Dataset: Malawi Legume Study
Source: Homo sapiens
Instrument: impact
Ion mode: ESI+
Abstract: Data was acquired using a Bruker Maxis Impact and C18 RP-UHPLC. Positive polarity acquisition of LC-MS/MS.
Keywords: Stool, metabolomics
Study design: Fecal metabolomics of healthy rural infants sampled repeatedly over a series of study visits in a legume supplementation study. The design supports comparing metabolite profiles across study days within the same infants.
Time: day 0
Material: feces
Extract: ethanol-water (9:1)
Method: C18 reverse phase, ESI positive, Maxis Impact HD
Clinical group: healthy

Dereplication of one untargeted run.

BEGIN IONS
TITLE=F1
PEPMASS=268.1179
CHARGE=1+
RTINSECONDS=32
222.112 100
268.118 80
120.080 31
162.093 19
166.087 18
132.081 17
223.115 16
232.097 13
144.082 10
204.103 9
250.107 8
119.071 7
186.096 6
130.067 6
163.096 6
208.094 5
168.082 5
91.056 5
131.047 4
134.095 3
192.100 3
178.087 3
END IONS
Ion C13H18NO5+, likely [M+H]+ of C13H17NO5; structure open. Class: Carboxylic acids and derivatives. Estimated probability 0.91.
Assigned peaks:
- 119.071 = C5H11O3+
- 120.080 = C8H10N+
- 132.081 = C9H10N+
- 168.082 = C12H10N+
- 222.112 = C12H16NO3+ (loss of CH2O2)
- 232.097 = C13H14NO3+ (loss of 2 H2O)
- 250.107 = C13H16NO4+ (loss of H2O)
- 268.118 = C13H18NO5+ (precursor)

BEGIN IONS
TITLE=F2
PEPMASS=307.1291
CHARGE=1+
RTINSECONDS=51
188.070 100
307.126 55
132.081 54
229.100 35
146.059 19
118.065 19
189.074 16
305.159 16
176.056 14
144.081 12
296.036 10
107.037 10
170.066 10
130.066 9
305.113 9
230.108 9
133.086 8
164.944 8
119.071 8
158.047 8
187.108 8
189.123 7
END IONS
Ion C15H19N2O5+, likely [M+H]+ of C15H18N2O5; structure open. Class: Carboxylic acids and derivatives. Estimated probability 0.98.
Assigned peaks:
- 118.065 = C8H8N+
- 130.066 = C9H8N+
- 132.081 = C9H10N+
- 144.081 = C10H10N+
- 146.059 = C9H8NO+
- 176.056 = C6H10NO5+
- 187.108 = C8H15N2O3+
- 188.070 = C11H10NO2+
- 307.126 = C15H19N2O5+ (precursor)
Ranked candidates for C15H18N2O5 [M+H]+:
- CC(O)C(NC(Cc1c[nH]c2ccccc12)C(=O)O)C(=O)O, p=0.26
- O=C(O)CC(O)CNC(Cc1c[nH]c2ccccc12)C(=O)O (in silico), p=0.05
- something else, p=0.69

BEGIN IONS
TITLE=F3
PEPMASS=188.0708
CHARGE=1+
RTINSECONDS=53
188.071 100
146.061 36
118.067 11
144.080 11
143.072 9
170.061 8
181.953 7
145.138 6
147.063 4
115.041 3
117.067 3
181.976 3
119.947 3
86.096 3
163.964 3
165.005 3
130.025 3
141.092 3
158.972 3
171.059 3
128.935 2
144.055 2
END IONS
Ion formula C11H10NO2+; adduct and structure open. Estimated probability 0.99.
Assigned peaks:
- 144.080 = C10H10N+ (loss of CO2)
- 146.061 = C9H8NO+ (loss of C2H2O)
- 188.071 = C11H10NO2+ (precursor)

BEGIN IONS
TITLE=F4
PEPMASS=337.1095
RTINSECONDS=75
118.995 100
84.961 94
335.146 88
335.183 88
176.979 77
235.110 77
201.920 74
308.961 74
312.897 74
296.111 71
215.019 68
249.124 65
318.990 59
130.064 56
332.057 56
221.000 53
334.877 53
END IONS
Unknown.

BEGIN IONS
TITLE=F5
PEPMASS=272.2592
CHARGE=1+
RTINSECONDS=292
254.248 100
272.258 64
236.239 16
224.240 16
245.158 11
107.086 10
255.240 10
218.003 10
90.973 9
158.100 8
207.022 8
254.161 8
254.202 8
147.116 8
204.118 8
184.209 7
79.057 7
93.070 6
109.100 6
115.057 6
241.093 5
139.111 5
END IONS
Ion formula C16H34NO2+; adduct and structure open. Estimated probability 0.96.
Assigned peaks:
- 93.070 = C7H9+
- 107.086 = C8H11+
- 109.100 = C8H13+
- 139.111 = C9H15O+
- 147.116 = C11H15+
- 254.248 = C16H32NO+ (loss of H2O)
- 272.258 = C16H34NO2+ (precursor)
